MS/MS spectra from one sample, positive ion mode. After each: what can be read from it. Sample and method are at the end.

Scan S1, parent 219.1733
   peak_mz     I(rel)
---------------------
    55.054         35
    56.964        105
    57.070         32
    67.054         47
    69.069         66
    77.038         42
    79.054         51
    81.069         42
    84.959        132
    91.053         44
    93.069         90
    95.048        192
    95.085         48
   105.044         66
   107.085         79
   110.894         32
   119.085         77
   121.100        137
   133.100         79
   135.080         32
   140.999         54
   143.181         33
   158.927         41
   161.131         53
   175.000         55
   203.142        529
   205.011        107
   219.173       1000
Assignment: The ion is C15H23O+. Estimated probability 1.00. tR 9.1 min.
Peak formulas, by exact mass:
- 219.173 = precursor
- 203.142 = C14H19O+
- 161.131 = C12H17+
- 135.080 = C9H11O+
- 133.100 = C10H13+
- 121.100 = C9H13+
- 119.085 = C9H11+
- 107.085 = C8H11+
- 95.085 = C7H11+
- 95.048 = C6H7O+
- 93.069 = C7H9+
- 91.053 = C7H7+
- 81.069 = C6H9+
- 79.054 = C6H7+
- 77.038 = C6H5+
- 69.069 = C5H9+
- 67.054 = C5H7+
- 57.070 = C4H9+
- 55.054 = C4H7+
Chance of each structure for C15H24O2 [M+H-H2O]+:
- 3,5-Di-tert-butyl-4-hydroxybenzyl alcohol, CC(C)(C)c1cc(CO)cc(C(C)(C)C)c1O 0.28
- something else 0.72

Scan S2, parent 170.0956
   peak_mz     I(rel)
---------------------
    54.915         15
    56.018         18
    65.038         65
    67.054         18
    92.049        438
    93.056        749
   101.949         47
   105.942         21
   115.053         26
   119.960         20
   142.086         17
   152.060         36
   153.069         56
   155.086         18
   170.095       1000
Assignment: The ion is C12H12N+. Estimated probability 1.00. tR 9.2 min.
Peak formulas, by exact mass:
- 170.095 = precursor
- 153.069 = C12H9+
- 93.056 = C6H7N+•
- 92.049 = C6H6N+
- 65.038 = C5H5+

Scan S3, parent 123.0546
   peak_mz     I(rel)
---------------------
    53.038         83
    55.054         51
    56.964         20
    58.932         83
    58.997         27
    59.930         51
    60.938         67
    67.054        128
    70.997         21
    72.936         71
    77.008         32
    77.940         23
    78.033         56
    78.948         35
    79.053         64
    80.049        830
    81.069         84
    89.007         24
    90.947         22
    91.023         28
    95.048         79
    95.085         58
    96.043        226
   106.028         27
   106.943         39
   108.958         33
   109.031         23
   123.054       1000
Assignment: Tentative: Nicotinamide (C6H6N2O, [M+H]+), NC(=O)c1cccnc1, or a close isomer. The isomer Isonicotinamide (NC(=O)c1ccncc1) fits about as well. tR 9.4 min.
Peak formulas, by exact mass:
- 123.054 = precursor
- 106.028 = C6H4NO+
- 96.043 = C5H6NO+
- 80.049 = C5H6N+
- 78.033 = C5H4N+
- 53.038 = C4H5+

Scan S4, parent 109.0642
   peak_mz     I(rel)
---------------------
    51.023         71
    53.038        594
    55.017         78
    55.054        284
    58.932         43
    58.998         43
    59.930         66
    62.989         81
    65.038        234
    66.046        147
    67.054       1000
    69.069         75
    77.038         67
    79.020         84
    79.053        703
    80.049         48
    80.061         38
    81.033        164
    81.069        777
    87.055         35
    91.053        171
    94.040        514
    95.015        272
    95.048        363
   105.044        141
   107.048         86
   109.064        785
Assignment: Likely formula C7H8O ([M+H]+, ion C7H9O+). Estimated probability 0.96. tR 9.3 min.
Peak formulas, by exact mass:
- 109.064 = precursor
- 95.048 = C6H7O+
- 94.040 = C6H6O+•
- 91.053 = C7H7+
- 81.069 = C6H9+
- 81.033 = C5H5O+
- 79.053 = C6H7+
- 77.038 = C6H5+
- 67.054 = C5H7+
- 65.038 = C5H5+
- 55.054 = C4H7+
- 55.017 = C3H3O+
- 53.038 = C4H5+
- 51.023 = C4H3+

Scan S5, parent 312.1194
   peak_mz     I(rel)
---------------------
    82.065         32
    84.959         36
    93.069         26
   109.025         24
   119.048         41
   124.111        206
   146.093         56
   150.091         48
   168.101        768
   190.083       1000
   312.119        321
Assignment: Benzoylecgonine, CN1C2CCC1C(C(=O)O)C(OC(=O)c1ccccc1)C2; C16H19NO4, [M+Na]+. No standard was run. Estimated probability 0.92. tR 9.0 min.
Peak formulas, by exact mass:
- 312.119 = precursor
- 190.083 = C9H13NNaO2+
- 168.101 = C9H14NO2+
- 150.091 = C9H12NO+
- 146.093 = C8H13NNa+
- 124.111 = C8H14N+
- 119.048 = C8H7O+
Chance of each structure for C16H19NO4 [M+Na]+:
- Benzoylecgonine, CN1C2CCC1C(C(=O)O)C(OC(=O)c1ccccc1)C2 0.92
- something else 0.08

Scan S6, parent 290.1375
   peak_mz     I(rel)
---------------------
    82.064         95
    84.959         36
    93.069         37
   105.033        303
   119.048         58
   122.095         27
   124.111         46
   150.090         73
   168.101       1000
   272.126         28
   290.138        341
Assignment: Level 2: Benzoylecgonine | C16H19NO4 | [M+H]+ | CN1C2CCC1C(C(=O)O)C(OC(=O)c1ccccc1)C2. tR 9.2 min.
Peak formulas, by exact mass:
- 290.138 = precursor
- 272.126 = C16H18NO3+
- 168.101 = C9H14NO2+
- 150.090 = C9H12NO+
- 124.111 = C8H14N+
- 122.095 = C8H12N+
- 119.048 = C8H7O+
- 105.033 = C7H5O+ benzoyl
- 93.069 = C7H9+
- 82.064 = C5H8N+

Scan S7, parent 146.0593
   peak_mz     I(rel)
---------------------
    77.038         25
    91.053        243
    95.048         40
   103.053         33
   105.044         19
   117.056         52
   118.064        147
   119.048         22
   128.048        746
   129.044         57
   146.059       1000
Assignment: The ion is C9H8NO+. Estimated probability 1.00. tR 9.2 min.
Peak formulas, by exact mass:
- 146.059 = precursor
- 128.048 = C9H6N+
- 118.064 = C8H8N+
- 103.053 = C8H7+
- 91.053 = C7H7+

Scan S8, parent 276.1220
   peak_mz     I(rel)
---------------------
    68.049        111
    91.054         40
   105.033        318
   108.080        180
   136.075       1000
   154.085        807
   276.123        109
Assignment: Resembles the [M+H]+ spectrum of Norcocaine (COC(=O)C1C2CCC(CC1OC(=O)c1ccccc1)N2, m/z 290.1387); the precursor differs by -CH2. Formula C15H17NO4, [M+H]+. Reads as one CH2 fewer (demethylated form or lower homolog). The link is tentative. tR 9.3 min.
Peak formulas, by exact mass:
- 276.123 = precursor
- 154.085 = C8H12NO2+
- 136.075 = C8H10NO+
- 108.080 = C7H10N+
- 105.033 = C7H5O+
- 91.054 = C7H7+
- 68.049 = C4H6N+

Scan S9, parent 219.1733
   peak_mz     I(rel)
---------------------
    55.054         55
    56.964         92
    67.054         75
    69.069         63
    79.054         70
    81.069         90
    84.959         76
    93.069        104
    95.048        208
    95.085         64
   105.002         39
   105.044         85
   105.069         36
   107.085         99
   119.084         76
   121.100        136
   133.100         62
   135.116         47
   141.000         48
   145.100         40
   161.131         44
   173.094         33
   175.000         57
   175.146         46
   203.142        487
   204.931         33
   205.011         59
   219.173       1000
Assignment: The ion is C15H23O+. Estimated probability 1.00. tR 9.2 min.
Peak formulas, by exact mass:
- 219.173 = precursor
- 203.142 = C14H19O+
- 175.146 = C13H19+
- 161.131 = C12H17+
- 145.100 = C11H13+
- 135.116 = C10H15+
- 133.100 = C10H13+
- 121.100 = C9H13+
- 119.084 = C9H11+
- 107.085 = C8H11+
- 105.069 = C8H9+
- 95.085 = C7H11+
- 95.048 = C6H7O+
- 93.069 = C7H9+
- 81.069 = C6H9+
- 79.054 = C6H7+
- 69.069 = C5H9+
- 67.054 = C5H7+
- 55.054 = C4H7+
Chance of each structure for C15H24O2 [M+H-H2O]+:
- 3,5-Di-tert-butyl-4-hydroxybenzyl alcohol, CC(C)(C)c1cc(CO)cc(C(C)(C)C)c1O 0.28
- something else 0.72

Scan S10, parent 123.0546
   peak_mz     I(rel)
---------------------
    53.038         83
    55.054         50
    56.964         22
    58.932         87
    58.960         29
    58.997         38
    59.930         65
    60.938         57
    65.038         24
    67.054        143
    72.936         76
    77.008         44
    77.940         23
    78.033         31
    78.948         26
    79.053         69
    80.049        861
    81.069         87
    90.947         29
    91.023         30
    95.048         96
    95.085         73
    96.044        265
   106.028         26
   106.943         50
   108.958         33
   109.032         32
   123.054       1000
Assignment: Nicotinamide, NC(=O)c1cccnc1; C6H6N2O, [M+H]+. No standard was run. Estimated probability 0.94. tR 9.0 min.
Peak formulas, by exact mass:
- 123.054 = precursor
- 96.044 = C5H6NO+
- 80.049 = C5H6N+
- 67.054 = C5H7+
- 55.054 = C4H7+
- 53.038 = C4H5+
Chance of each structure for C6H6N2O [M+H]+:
- Nicotinamide, NC(=O)c1cccnc1 0.94
- something else 0.06

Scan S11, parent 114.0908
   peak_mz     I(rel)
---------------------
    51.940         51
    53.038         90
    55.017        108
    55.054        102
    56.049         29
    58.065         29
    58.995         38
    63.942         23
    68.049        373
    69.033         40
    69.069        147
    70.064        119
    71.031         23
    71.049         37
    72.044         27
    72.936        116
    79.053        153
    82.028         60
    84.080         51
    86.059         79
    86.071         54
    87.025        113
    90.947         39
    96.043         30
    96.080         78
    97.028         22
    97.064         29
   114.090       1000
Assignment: The ion is C6H12NO+. Estimated probability 1.00. tR 9.1 min.
Peak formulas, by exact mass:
- 114.090 = precursor
- 97.064 = C6H9O+
- 96.080 = C6H10N+
- 86.059 = C4H8NO+
- 84.080 = C5H10N+
- 79.053 = C6H7+
- 72.044 = C3H6NO+
- 71.049 = C4H7O+
- 70.064 = C4H8N+
- 69.069 = C5H9+
- 69.033 = C4H5O+
- 68.049 = C4H6N+
- 58.065 = C3H8N+
- 56.049 = C3H6N+
- 55.054 = C4H7+
- 55.017 = C3H3O+
- 53.038 = C4H5+
Chance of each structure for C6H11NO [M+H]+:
- Caprolactam, OC1=NCCCCC1 0.32
- 2-imino-4-methylpentanal, CC(C)CC(=N)C=O 0.05
- 2-iminohexanal, CCCCC(=N)C=O 0.05
- something else 0.58

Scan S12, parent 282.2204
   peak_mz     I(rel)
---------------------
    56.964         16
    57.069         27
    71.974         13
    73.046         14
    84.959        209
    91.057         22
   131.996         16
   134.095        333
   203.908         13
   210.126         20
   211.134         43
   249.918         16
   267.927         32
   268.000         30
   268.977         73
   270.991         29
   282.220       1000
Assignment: The ion is C20H28N+. Estimated probability 0.98. tR 9.2 min.
Peak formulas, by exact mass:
- 282.220 = precursor
- 211.134 = C15H17N+•
- 210.126 = C15H16N+
- 134.095 = C9H12N+
- 57.069 = C4H9+
Chance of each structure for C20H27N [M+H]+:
- N-phenyl-4-(2,4,4-trimethylpentan-2-yl)aniline, CC(C)(C)CC(C)(C)c1ccc(Nc2ccccc2)cc1 0.15
- DBDPA, CC(C)(C)c1ccc(Nc2ccc(C(C)(C)C)cc2)cc1 0.04
- something else 0.81

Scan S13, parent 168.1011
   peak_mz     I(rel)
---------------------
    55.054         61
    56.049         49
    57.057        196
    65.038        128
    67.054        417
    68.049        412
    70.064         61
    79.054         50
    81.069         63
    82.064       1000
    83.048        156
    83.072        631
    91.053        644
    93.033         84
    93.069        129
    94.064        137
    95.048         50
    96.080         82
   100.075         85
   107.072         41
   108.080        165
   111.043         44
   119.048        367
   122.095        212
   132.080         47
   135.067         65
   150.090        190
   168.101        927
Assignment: The ion is C9H14NO2+. May be an in-source fragment. Estimated probability 0.99. tR 9.0 min.
Peak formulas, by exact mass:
- 168.101 = precursor
- 150.090 = C9H12NO+
- 132.080 = C9H10N+
- 122.095 = C8H12N+
- 119.048 = C8H7O+
- 111.043 = C6H7O2+
- 108.080 = C7H10N+
- 100.075 = C5H10NO+
- 96.080 = C6H10N+
- 95.048 = C6H7O+
- 94.064 = C6H8N+
- 93.069 = C7H9+
- 93.033 = C6H5O+
- 91.053 = C7H7+
- 83.048 = C5H7O+
- 82.064 = C5H8N+
- 81.069 = C6H9+
- 79.054 = C6H7+
- 70.064 = C4H8N+
- 68.049 = C4H6N+
- 67.054 = C5H7+
- 65.038 = C5H5+
- 56.049 = C3H6N+
- 55.054 = C4H7+

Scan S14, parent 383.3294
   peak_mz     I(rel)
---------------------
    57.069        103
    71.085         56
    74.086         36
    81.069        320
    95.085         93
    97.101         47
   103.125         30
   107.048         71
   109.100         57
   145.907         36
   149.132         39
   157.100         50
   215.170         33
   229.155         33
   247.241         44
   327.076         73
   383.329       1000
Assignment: The ion is C27H43O+. Estimated probability 1.00. tR 9.0 min.
Peak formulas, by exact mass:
- 383.329 = precursor
- 247.241 = C18H31+
- 157.100 = C12H13+
- 149.132 = C11H17+
- 109.100 = C8H13+
- 107.048 = C7H7O+
- 97.101 = C7H13+
- 95.085 = C7H11+
- 81.069 = C6H9+
- 71.085 = C5H11+
- 57.069 = C4H9+

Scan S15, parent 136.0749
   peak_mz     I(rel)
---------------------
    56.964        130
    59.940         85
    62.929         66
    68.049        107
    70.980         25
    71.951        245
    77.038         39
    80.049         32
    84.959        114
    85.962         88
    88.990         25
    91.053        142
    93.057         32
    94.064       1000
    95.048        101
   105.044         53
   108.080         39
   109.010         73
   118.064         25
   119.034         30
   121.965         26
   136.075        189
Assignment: The ion is C8H10NO+. Estimated probability 1.00. tR 9.3 min.
Peak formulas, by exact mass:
- 136.075 = precursor
- 95.048 = C6H7O+
- 94.064 = C6H8N+
- 91.053 = C7H7+
- 68.049 = C4H6N+

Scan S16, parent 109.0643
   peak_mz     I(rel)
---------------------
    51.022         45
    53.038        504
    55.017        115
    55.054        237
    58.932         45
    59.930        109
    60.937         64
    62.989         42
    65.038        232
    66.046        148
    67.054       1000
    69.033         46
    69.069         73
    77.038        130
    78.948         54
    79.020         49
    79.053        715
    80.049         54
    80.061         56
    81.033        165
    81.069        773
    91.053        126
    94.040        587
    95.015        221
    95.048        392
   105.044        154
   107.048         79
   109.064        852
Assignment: The ion is C7H9O+. Estimated probability 1.00. tR 9.1 min.
Peak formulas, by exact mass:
- 109.064 = precursor
- 95.048 = C6H7O+
- 94.040 = C6H6O+•
- 91.053 = C7H7+
- 81.069 = C6H9+
- 81.033 = C5H5O+
- 79.053 = C6H7+
- 77.038 = C6H5+
- 69.033 = C4H5O+
- 67.054 = C5H7+
- 65.038 = C5H5+
- 55.054 = C4H7+
- 55.017 = C3H3O+
- 53.038 = C4H5+
- 51.022 = C4H3+

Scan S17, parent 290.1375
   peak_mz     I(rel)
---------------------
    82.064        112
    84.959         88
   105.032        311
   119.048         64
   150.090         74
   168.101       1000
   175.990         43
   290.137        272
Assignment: Neutral formula C16H19NO4 ([M+H]+); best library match Benzoylecgonine, SMILES CN1C2CCC1C(C(=O)O)C(OC(=O)c1ccccc1)C2. tR 9.4 min.
Peak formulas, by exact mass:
- 290.137 = precursor
- 168.101 = C9H14NO2+
- 150.090 = C9H12NO+
- 105.032 = C7H5O+ benzoyl
- 82.064 = C5H8N+

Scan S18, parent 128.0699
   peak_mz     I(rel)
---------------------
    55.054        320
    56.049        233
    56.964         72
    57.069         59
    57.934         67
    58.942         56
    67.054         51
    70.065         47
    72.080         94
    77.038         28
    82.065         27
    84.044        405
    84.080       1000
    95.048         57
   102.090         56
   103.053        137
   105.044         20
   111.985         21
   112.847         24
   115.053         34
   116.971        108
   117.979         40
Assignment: The ion is C6H10NO2+. May be an in-source fragment. Estimated probability 0.99. tR 9.1 min.
Peak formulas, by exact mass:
- 84.080 = C5H10N+
- 84.044 = C4H6NO+
- 72.080 = C4H10N+
- 70.065 = C4H8N+
- 67.054 = C5H7+
- 57.069 = C4H9+
- 56.049 = C3H6N+
- 55.054 = C4H7+

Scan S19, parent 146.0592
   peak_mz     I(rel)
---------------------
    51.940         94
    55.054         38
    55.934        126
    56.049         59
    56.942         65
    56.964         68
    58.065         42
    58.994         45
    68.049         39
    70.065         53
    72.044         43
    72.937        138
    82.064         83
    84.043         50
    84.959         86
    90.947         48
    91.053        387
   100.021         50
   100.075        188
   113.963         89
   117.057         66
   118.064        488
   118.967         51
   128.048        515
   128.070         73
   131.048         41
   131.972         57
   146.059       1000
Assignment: The ion is C9H8NO+. Estimated probability 1.00. tR 9.4 min.
Peak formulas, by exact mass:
- 146.059 = precursor
- 128.048 = C9H6N+
- 118.064 = C8H8N+
- 117.057 = C8H7N+•
- 91.053 = C7H7+

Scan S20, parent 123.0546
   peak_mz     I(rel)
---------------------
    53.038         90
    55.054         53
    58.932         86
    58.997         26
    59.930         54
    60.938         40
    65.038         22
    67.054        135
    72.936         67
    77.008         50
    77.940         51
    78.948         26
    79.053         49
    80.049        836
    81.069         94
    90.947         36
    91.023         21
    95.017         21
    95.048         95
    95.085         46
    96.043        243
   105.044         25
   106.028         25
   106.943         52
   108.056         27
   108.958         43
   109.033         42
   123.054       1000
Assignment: Nicotinamide, NC(=O)c1cccnc1; C6H6N2O, [M+H]+. No standard was run. Estimated probability 0.95. tR 9.2 min.
Peak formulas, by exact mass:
- 123.054 = precursor
- 96.043 = C5H6NO+
- 80.049 = C5H6N+
- 67.054 = C5H7+
- 55.054 = C4H7+
- 53.038 = C4H5+
Chance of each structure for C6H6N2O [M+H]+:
- Nicotinamide, NC(=O)c1cccnc1 0.95
- something else 0.05

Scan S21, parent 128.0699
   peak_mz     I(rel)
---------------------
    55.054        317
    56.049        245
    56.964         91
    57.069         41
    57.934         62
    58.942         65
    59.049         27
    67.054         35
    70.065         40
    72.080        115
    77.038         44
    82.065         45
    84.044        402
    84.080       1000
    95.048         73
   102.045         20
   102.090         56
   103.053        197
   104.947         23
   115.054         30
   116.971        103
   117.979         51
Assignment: The ion is C6H10NO2+. Estimated probability 0.99. tR 9.3 min.
Peak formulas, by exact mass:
- 84.080 = C5H10N+
- 84.044 = C4H6NO+
- 82.065 = C5H8N+
- 72.080 = C4H10N+
- 70.065 = C4H8N+
- 57.069 = C4H9+
- 56.049 = C3H6N+
- 55.054 = C4H7+

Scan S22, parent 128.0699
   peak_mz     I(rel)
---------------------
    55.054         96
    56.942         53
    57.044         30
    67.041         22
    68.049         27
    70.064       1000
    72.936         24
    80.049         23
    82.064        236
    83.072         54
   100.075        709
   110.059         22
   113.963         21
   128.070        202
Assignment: The ion is C6H10NO2+. Estimated probability 0.99. tR 9.3 min.
Peak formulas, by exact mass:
- 128.070 = precursor
- 100.075 = C5H10NO+
- 82.064 = C5H8N+
- 70.064 = C4H8N+
- 55.054 = C4H7+
Chance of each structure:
- 5,6,7,7a-tetrahydro-3H-pyrrolo[1,2-c][1,3]oxazol-1-one, O=C1OCN2CCCC12 as [M+H]+ 0.12
- 1-(hydroxymethyl)pyrrolidine-2-carboxylic acid, O=C(O)C1CCCN1CO as [M+H-H2O]+ 0.08
- something else 0.80

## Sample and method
Source: Homo sapiens
Mass spectrometer: Orbitrap Fusion Lumos
Preparation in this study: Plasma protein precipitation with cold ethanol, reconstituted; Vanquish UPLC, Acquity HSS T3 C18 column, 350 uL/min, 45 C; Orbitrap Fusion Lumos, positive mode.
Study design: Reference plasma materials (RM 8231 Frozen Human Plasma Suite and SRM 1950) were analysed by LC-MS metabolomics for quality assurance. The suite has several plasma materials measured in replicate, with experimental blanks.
Method: C18 HSS T3, positive mode
Material: plasma (NIST SRM 1950)
Extract: cold ethanol protein precipitation
Dataset: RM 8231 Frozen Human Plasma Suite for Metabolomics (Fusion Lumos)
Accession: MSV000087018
